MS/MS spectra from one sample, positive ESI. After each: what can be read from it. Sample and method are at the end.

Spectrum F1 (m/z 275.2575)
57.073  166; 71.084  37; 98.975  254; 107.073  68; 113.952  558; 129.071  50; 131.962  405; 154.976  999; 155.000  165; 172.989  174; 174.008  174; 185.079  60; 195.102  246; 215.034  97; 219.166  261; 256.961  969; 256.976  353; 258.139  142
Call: No confident match or formula. Retention 2.0 min.

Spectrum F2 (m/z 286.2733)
57.074  21; 58.067  11; 62.063  19; 71.086  12; 72.045  25 <C3H6NO+>; 85.104  20; 131.086  21; 145.100  15; 193.102  17; 195.114  22; 207.113  28; 208.120  8; 209.129  14; 222.139  22; 223.205  8; 237.161  118; 240.270  57 <C16H34N+ (CH2O2 lost)>; 244.181  8; 251.201  16; 258.278  600 <C16H36NO+ (CO lost)>; 268.214  7; 268.263  282 <C17H34NO+ (H2O lost)>; 268.299  9; 269.242  17; 286.274  999 <precursor>
Call: C17H36NO2+; most likely C17H35NO2 as [M+H]+. No structure assigned. Retention 2.0 min.

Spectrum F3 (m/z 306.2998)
57.073  171; 71.088  166; 85.102  136 <C6H13+>; 89.061  111; 99.118  44; 107.073  217; 113.134  51 <C8H17+ (C9H23NO3 lost)>; 127.148  31; 141.164  15; 183.211  75; 288.360  21; 289.276  999 <C17H37O3+ (NH3 lost)>; 306.302  133 <precursor>
Call: C17H40NO3+; most likely C17H36O3 as [M+NH4]+. No structure assigned. Likely class: Organooxygen compounds. Retention 2.1 min.
Ranked candidates for C17H36O3 [M+NH4]+: 2-(2-tridecoxyethoxy)ethanol, CCCCCCCCCCCCCOCCOCCO (44%) | 2-[2-(11-methyldodecoxy)ethoxy]ethanol, CC(C)CCCCCCCCCCOCCOCCO (3%) | other (53%)

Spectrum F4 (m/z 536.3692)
60.082  6; 104.107  36 <C5H14NO+>; 119.086  8; 166.060  6; 184.073  211 <C5H15NO4P+>; 195.113  7; 201.152  9; 232.997  6; 235.151  38; 237.165  32 <C18H21+>; 238.170  10; 281.055  35; 293.217  7; 299.061  13; 326.969  7; 327.278  12; 331.295  10; 353.305  14 <C22H41O3+ (C5H14NO4P lost)>; 415.030  25; 416.244  6; 419.309  8; 434.163  12; 435.162  32; 439.158  59; 439.198  13; 457.176  75; 483.369  8; 483.401  8; 495.222  35; 501.395  27; 503.118  25; 518.362  105 <C27H53NO6P+ (H2O lost)>; 519.138  7; 519.405  82; 534.681  18; 536.370  999 <precursor>
Call: Lipid: LPC 19:1 (C27H54NO7P, [M+H]+). Retention 2.2 min.

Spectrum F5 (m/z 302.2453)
55.057  7; 67.052  7; 81.069  20; 91.053  9; 95.085  9; 105.070  46 <C8H9+ (C12H23NO lost)>; 107.085  56 <C8H11+ (C12H21NO lost)>; 117.072  22; 119.085  27 <C9H11+ (C11H21NO lost)>; 123.080  35 <C8H11O+ (C12H21N lost)>; 125.099  18; 131.079  34; 133.102  62 <C10H13+ (C10H19NO lost)>; 139.112  16; 143.084  27; 145.101  99 <C11H13+ (C9H19NO lost)>; 147.112  39; 155.086  17; 169.101  59; 173.133  12; 183.128  18; 187.148  67 <C14H19+ (C6H13NO lost)>; 201.008  6; 213.167  43; 225.167  41; 243.174  181 <C17H23O+ (C3H9N lost)>; 243.190  42; 249.184  14; 267.205  155; 285.220  626 <C20H29O+ (NH3 lost)>; 302.246  999 <precursor>
Call: Ion formula C20H32NO+; adduct and structure open. Retention 2.2 min.

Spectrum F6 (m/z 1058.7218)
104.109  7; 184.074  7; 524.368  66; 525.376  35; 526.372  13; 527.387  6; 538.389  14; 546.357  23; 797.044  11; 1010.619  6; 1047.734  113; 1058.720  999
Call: No confident match or formula. Retention 2.4 min.

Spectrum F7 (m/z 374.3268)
55.057  40; 57.071  14; 67.055  29; 69.072  55; 79.056  22; 81.071  80 <C6H9+>; 83.087  76 <C6H11+>; 93.071  23; 95.087  89 <C7H11+>; 97.103  62; 107.087  40; 109.101  51 <C8H13+>; 111.115  23; 121.102  125 <C9H13+>; 123.118  24; 125.097  21; 125.128  14; 135.118  149 <C10H15+>; 137.134  17; 149.131  76; 151.148  28; 153.127  26; 163.150  47; 165.166  59; 177.164  33; 179.173  14; 247.242  429 <C18H31+ (C3H13NO4 lost)>; 265.253  908 <C18H33O+ (C3H11NO3 lost)>; 283.264  121 <C18H35O2+ (C3H9NO2 lost)>; 286.311  19; 321.265  12; 339.219  16; 339.289  999 <C21H39O3+ (H2O + NH3 lost)>; 357.298  923 <C21H41O4+ (NH3 lost)>; 358.214  13; 374.326  266 <precursor>
Call: Lipid MG 18:1 (C21H40O4, [M+NH4]+); chains and positions are not fixed. Retention 3.0 min.

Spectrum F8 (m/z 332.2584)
67.059  21; 88.112  12; 91.057  25; 117.071  56 <C9H9+>; 129.074  44; 131.085  45 <C10H11+>; 133.102  92 <C10H13+ (C11H21NO2 lost)>; 135.120  53; 149.062  118; 157.108  82; 159.117  98 <C12H15+ (C9H19NO2 lost)>; 171.117  43 <C13H15+ (C8H19NO2 lost)>; 173.131  207; 185.134  75 <C14H17+ (C7H17NO2 lost)>; 211.165  38; 212.056  38; 255.210  251 <C19H27+ (C2H7NO2 lost)>; 279.234  11; 283.208  71; 315.230  999 <C21H31O2+ (NH3 lost)>; 332.260  162 <precursor>
Call: Ion formula C21H34NO2+; adduct and structure open. Retention 3.1 min.
Ranked candidates for C21H30O2 [M+NH4]+: Methyl dehydroabietate, COC(=O)C1(C)CCCC2(C)c3ccc(C(C)C)cc3CCC12 (36%) | other (64%)

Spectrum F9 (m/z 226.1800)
55.060  159; 57.033  108 <C3H5O+ (C10H19NO lost)>; 67.055  146 <C5H7+ (C8H17NO2 lost)>; 69.071  207 <C5H9+ (C8H15NO2 lost)>; 79.055  333 <C6H7+ (C7H17NO2 lost)>; 81.071  465; 81.078  96; 83.090  146; 91.056  102 <C7H7+ (C6H17NO2 lost)>; 93.068  103; 93.074  34; 95.089  330; 104.077  36; 107.086  166 <C8H11+ (C5H13NO2 lost)>; 115.056  153; 121.102  372 <C9H13+ (C4H11NO2 lost)>; 125.093  80; 126.093  120; 131.090  490; 145.100  86 <C11H13+ (C2H11NO2 lost)>; 147.116  302 <C11H15+ (C2H9NO2 lost)>; 149.134  130 <C11H17+ (C2H7NO2 lost)>; 150.089  131; 163.094  182; 163.149  523 <C12H19+ (CH5NO2 lost)>; 173.132  509 <C13H17+ (2 H2O + NH3 lost)>; 180.170  72; 191.144  246 <C13H19O+ (H2O + NH3 lost)>; 208.167  206; 226.181  999 <precursor>
Call: Ion formula C13H24NO2+; adduct and structure open. Retention 3.1 min.

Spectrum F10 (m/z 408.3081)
57.070  26; 71.087  66; 81.020  43; 94.028  67; 108.041  82; 113.129  71; 122.056  23; 149.023  999 <C8H5O3+>; 164.100  35; 167.037  187; 178.123  99 <C11H16NO+>; 192.134  37; 195.122  39; 206.152  15; 221.174  411 <C11H25O4+ (C13H17N lost)>; 222.184  10; 236.172  21; 248.165  54 <C15H22NO2+ (C9H20O2 lost)>; 250.179  630 <C15H24NO2+ (C9H18O2 lost)>; 266.173  239; 279.160  185 <C16H23O4+ (C8H19N lost)>; 294.172  35; 362.296  131; 391.193  14; 391.284  476 <C24H39O4+ (NH3 lost)>; 406.290  118; 406.304  28
Call: Ion formula C24H42NO4+; adduct and structure open. Likely class: Benzene and substituted derivatives. Retention 3.1 min.

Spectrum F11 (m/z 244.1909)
55.057  319; 57.071  71; 67.056  73; 69.071  204 <C5H9+ (C8H17NO3 lost)>; 77.039  79 <C6H5+ (C7H21NO3 lost)>; 79.056  165; 81.069  178 <C6H9+ (C7H17NO3 lost)>; 82.999  200; 83.087  209 <C6H11+ (C7H15NO3 lost)>; 95.087  157; 97.102  120 <C7H13+ (C6H13NO3 lost)>; 100.075  88 <C5H10NO+ (C8H16O2 lost)>; 101.009  232; 107.085  117 <C8H11+ (C5H15NO3 lost)>; 119.020  115; 121.102  136 <C9H13+ (C4H13NO3 lost)>; 124.024  146; 128.109  74; 131.084  91; 135.114  62; 141.094  76; 142.034  69; 142.976  67; 143.055  252; 147.115  68; 161.064  157; 163.148  699 <C12H19+ (CH7NO3 lost)>; 181.159  598 <C12H21O+ (CH5NO2 lost)>; 184.084  154; 208.170  103 <C13H22NO+ (2 H2O lost)>; 209.114  86; 209.154  78 <C13H21O2+ (H2O + NH3 lost)>; 226.184  237; 227.164  711 <C13H23O3+ (NH3 lost)>; 227.199  78; 244.191  999 <precursor>
Call: Ion formula C13H26NO3+; adduct and structure open. Retention 3.4 min.
Ranked candidates for C13H25NO3 [M+H]+: 13-amino-13-oxotridecanoic acid, NC(=O)CCCCCCCCCCCC(=O)O (in silico) (11%) | other (89%)

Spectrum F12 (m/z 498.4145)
139.074  27; 149.059  11; 149.095  12; 163.107  13; 167.072  25; 177.090  165 <C11H13O2+>; 179.071  14; 181.083  17; 307.303  36; 319.230  15; 344.932  14; 361.272  10; 372.970  17; 375.282  14; 385.340  30; 389.301  10; 399.360  55 <C28H47O+ (CH9NO4 lost)>; 403.354  72; 409.343  17; 417.370  72 <C28H49O2+ (CH7NO3 lost)>; 427.355  137 <C29H47O2+ (H9NO3 lost)>; 445.368  513 <C29H49O3+ (2 H2O + NH3 lost)>; 463.377  999 <C29H51O4+ (H2O + NH3 lost)>; 481.375  17; 481.392  36; 498.414  58 <precursor>
Call: C29H56NO5+; most likely C29H52O5 as [M+NH4]+. No structure assigned. Retention 3.4 min.

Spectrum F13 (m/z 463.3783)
73.078  26; 83.085  55 <C6H11+>; 105.071  16; 111.116  16; 123.080  67 <C8H11O+>; 139.072  18; 139.082  54; 151.075  121 <C9H11O2+>; 165.051  59; 167.071  98 <C9H11O3+>; 175.106  80; 177.089  308; 178.092  61; 179.073  20; 191.103  63; 196.116  21; 207.099  22; 207.134  109; 222.138  68; 231.130  46; 231.149  46; 237.163  254 <C18H21+>; 237.188  94; 238.168  647; 277.220  51; 315.222  54; 342.022  42; 385.350  209; 385.910  90; 399.369  30; 403.354  290; 417.372  592 <C28H49O2+ (CH2O2 lost)>; 427.352  157; 445.369  999 <C29H49O3+ (H2O lost)>; 445.393  64; 446.273  64
Call: Ion formula C29H51O4+; adduct and structure open. Retention 3.5 min.
Ranked candidates for C29H50O4 [M+H]+: Alpha-Tocospiro A, CC(=O)C1(O)C(C)=C(C)C(=O)C12CCC(C)(CCCC(C)CCCC(C)CCCC(C)C)O2 (15%) | CC(=O)C12OC(C)(CCCC(C)CCCC(C)CCCC(C)C)CCC1(O)C(=O)C(C)=C2C (7%) | CC1=C(C)C(=O)C2(CCC(C)(CCCC(C)CCCC(C)CCCC(C)C)O2)C(C)(O)C1=O (4%) | other (74%)

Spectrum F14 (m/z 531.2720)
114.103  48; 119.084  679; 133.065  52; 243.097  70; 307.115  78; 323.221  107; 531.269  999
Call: Unknown. Retention 3.6 min.

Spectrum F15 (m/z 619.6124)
135.117  16; 153.131  10; 184.073  145; 198.188  12; 212.205  16; 226.219  17; 275.275  51 <C20H35+>; 293.285  98 <C20H37O+>; 310.310  999 <C20H40NO+>; 339.238  21; 617.508  16; 619.613  384 <precursor>
Call: Ion formula C40H79N2O2+; adduct and structure open. Retention 3.7 min.

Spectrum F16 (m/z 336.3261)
55.057  43; 67.056  41; 69.073  56; 81.071  52 <C6H9+>; 83.086  44 <C6H11+>; 86.062  14; 93.071  16; 95.086  62 <C7H11+>; 97.102  35 <C7H13+>; 107.086  23; 109.102  46 <C8H13+>; 119.086  22; 121.100  33 <C9H13+>; 123.117  42 <C9H15+>; 133.101  26 <C10H13+>; 135.116  45 <C10H15+>; 137.132  31 <C10H17+ (C12H25NO lost)>; 147.116  28 <C11H15+ (C11H27NO lost)>; 149.132  22; 151.147  17; 161.133  17; 163.149  18; 170.155  15; 177.164  15; 198.184  15; 205.193  17; 212.202  21; 221.225  19; 224.198  20; 235.240  16; 240.230  20; 254.245  27; 266.247  17; 301.289  157 <C22H37+ (H2O + NH3 lost)>; 319.300  587 <C22H39O+ (NH3 lost)>; 336.326  999 <precursor>
Call: Ion formula C22H42NO+; adduct and structure open. Retention 3.9 min.

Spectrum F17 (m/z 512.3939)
113.059  66 <C6H9O2+>; 125.060  99 <C7H9O2+>; 137.100  30; 139.075  32; 153.054  48 <C8H9O3+>; 155.070  94 <C8H11O3+>; 181.085  38 <C10H13O3+>; 315.309  36; 317.323  51; 323.330  124 <C22H43O+ (C7H11NO5 lost)>; 327.200  60; 333.316  104 <C23H41O+ (C6H13NO5 lost)>; 335.329  130 <C23H43O+ (C6H11NO5 lost)>; 351.328  44 <C23H43O2+ (C6H11NO4 lost)>; 361.310  78 <C24H41O2+ (C5H13NO4 lost)>; 361.348  49 <C25H45O+ (C4H9NO5 lost)>; 363.325  152 <C24H43O2+ (C5H11NO4 lost)>; 365.247  30; 375.325  45 <C25H43O2+ (C4H11NO4 lost)>; 379.355  521 <C25H47O2+ (C4H7NO4 lost)>; 381.338  89 <C24H45O3+ (C5H9NO3 lost)>; 389.337  104; 391.353  66; 403.358  95 <C27H47O2+ (C2H7NO4 lost)>; 407.353  145 <C26H47O3+ (C3H7NO3 lost)>; 417.333  80; 421.367  895 <C27H49O3+ (C2H5NO3 lost)>; 431.353  225 <C28H47O3+ (CH7NO3 lost)>; 433.371  58 <C28H49O3+ (CH5NO3 lost)>; 435.349  47 <C27H47O4+ (C2H7NO2 lost)>; 449.363  433 <C28H49O4+ (CH5NO2 lost)>; 459.349  61 <C29H47O4+ (2 H2O + NH3 lost)>; 467.373  457 <C28H51O5+ (CH3NO lost)>; 477.356  494 <C29H49O5+ (H2O + NH3 lost)>; 495.367  564 <C29H51O6+ (NH3 lost)>; 512.396  999 <precursor>
Call: C29H54NO6+; most likely C29H50O6 as [M+NH4]+. No structure assigned. Retention 3.9 min.

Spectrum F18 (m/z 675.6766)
184.073  47; 185.076  13; 303.304  61 <C22H39+>; 321.316  124 <C22H41O+>; 338.342  999 <C22H44NO+>; 675.675  240 <precursor>
Call: Ion formula C44H87N2O2+; adduct and structure open. Likely class: Fatty Acyls. Retention 4.5 min.

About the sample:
Species: Homo sapiens
Time: visit 1
Material: plasma
Clinical group: metabolic syndrome
Data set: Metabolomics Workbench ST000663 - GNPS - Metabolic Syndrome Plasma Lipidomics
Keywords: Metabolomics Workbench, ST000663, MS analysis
